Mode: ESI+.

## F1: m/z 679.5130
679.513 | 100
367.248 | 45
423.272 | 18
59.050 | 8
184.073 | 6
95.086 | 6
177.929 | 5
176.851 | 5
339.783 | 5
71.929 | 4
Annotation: No annotation. Elutes at 548 s.

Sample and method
Sample origin: Mus musculus
Mass spectrometer: Q Exactive
Preparation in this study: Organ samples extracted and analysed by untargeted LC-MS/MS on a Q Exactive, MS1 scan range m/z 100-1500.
This injection: sex: female; material: thymus
Study: ABX 3D Mouse Plates 22-28
Keywords: 3DMouse
